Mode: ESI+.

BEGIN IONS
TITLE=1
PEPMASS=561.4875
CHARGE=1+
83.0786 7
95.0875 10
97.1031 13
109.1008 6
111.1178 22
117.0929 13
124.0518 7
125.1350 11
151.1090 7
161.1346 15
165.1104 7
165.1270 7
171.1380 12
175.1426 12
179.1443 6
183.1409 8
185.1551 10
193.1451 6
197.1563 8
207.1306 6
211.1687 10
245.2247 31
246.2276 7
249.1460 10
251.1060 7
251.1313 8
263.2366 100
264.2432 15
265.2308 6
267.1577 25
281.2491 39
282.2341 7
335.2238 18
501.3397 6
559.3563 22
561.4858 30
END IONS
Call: Ion formula C36H65O4+; adduct and structure open. Estimated probability 0.93. Eluted at 7.3 min.

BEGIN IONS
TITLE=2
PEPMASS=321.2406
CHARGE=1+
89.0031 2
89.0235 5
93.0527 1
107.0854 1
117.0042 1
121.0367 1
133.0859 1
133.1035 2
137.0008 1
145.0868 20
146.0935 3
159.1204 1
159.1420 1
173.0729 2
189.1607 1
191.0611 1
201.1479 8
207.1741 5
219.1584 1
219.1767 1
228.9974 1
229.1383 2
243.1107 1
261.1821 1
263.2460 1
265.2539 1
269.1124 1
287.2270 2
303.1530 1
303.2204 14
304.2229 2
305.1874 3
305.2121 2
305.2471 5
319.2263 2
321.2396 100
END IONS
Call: Ion formula C18H34NaO3+; adduct and structure open. Another ion of the same compound would help confirm this. Estimated probability 0.92. Eluted at 6.7 min.

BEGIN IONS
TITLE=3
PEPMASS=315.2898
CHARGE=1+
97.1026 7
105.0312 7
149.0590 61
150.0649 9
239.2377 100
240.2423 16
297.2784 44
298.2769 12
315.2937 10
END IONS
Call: Likely formula C19H38O3 ([M+H]+, ion C19H39O3+). Estimated probability 0.96. Eluted at 7.9 min.
Chance of each structure for C19H38O3 [M+H]+: 18% 3-hydroxypropyl hexadecanoate, CCCCCCCCCCCCCCCC(=O)OCCCO; 5% 2-hydroxypropyl hexadecanoate, CCCCCCCCCCCCCCCC(=O)OCC(C)O; 77% none of these

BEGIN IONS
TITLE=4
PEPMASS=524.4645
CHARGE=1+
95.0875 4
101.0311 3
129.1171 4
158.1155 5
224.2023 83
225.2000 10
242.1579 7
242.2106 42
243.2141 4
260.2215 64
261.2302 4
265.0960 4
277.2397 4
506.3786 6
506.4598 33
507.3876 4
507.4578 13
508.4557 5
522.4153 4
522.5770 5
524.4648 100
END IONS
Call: Ion formula C32H62NO4+; adduct and structure open. Estimated probability 1.00. Eluted at 8.8 min.

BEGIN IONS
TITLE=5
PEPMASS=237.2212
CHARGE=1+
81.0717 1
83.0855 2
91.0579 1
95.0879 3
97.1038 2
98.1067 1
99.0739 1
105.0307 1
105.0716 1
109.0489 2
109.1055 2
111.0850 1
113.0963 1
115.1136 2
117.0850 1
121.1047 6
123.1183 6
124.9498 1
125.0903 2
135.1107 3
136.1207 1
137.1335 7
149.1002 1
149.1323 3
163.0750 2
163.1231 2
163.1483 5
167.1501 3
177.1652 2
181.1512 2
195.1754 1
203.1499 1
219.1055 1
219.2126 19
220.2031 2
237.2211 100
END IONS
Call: Ion formula C16H29O+; adduct and structure open. Estimated probability 1.00. Eluted at 7.1 min.
Chance of each structure for C16H28O [M+H]+: 10% Ambroxide, CC1(C)CCCC2(C)C1CCC1(C)OCCC12; 90% none of these

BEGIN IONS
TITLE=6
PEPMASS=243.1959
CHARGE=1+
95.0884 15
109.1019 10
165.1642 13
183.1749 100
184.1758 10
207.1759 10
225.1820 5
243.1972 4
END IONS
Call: Ion formula C14H27O3+; adduct and structure open. Estimated probability 1.00. Eluted at 5.8 min.

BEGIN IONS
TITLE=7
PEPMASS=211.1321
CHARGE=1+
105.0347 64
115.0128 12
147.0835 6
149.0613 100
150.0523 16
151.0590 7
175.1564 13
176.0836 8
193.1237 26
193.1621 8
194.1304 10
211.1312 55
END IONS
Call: Likely formula C12H18O3 ([M+H]+, ion C12H19O3+). Estimated probability 0.92. Eluted at 5.7 min.

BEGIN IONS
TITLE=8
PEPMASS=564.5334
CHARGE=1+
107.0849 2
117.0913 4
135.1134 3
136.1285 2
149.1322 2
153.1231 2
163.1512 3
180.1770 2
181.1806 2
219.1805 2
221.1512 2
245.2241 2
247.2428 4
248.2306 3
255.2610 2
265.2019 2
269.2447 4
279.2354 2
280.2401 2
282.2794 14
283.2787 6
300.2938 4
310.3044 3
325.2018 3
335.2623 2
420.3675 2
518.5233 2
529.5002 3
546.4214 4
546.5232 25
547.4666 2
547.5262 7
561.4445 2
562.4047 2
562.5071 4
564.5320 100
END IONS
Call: Ion formula C36H70NO3+; adduct and structure open. Estimated probability 0.96. Eluted at 9.3 min.

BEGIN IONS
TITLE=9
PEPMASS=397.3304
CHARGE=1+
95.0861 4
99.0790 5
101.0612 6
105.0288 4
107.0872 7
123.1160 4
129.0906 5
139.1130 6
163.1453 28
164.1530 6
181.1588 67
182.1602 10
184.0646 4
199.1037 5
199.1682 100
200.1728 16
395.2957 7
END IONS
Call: Ion formula C24H45O4+; adduct and structure open. Estimated probability 1.00. Eluted at 5.9 min.

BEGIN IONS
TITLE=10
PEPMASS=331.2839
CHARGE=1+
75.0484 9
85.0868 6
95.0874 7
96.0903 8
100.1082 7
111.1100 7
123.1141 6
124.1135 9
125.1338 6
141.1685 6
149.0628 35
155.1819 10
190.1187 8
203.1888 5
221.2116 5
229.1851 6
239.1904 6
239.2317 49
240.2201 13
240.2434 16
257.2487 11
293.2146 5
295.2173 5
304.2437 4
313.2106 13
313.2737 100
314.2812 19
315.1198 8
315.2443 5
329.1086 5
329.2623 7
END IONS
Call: Likely formula C19H38O4 ([M+H]+, ion C19H39O4+). Estimated probability 0.97. Eluted at 7.2 min.

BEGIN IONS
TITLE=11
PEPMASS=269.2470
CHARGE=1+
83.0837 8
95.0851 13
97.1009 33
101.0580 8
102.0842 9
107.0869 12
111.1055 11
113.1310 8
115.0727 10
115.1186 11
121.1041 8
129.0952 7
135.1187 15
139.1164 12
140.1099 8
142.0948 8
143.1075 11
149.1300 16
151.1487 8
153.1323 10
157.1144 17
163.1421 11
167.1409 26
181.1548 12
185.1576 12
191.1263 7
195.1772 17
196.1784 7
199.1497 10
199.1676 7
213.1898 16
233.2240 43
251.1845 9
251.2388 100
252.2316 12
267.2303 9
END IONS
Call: Ion formula C17H33O2+; adduct and structure open. Estimated probability 0.99. Eluted at 7.4 min.

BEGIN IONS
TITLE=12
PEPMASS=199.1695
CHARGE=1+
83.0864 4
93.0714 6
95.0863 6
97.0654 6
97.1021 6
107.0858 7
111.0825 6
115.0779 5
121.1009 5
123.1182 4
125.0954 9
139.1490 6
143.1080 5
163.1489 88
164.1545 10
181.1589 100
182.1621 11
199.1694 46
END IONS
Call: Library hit: gamma-Dodecalactone; C12H22O2; [M+H]+; CCCCCCCCC1CCC(=O)O1. Eluted at 5.9 min.

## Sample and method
Source: Homo sapiens
MS platform: maXis
Treatment: decomposition of donor body outdoors
Extract: 80% methanol
Material: skin swab
Method: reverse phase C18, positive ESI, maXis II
Clinical group: deceased
Title: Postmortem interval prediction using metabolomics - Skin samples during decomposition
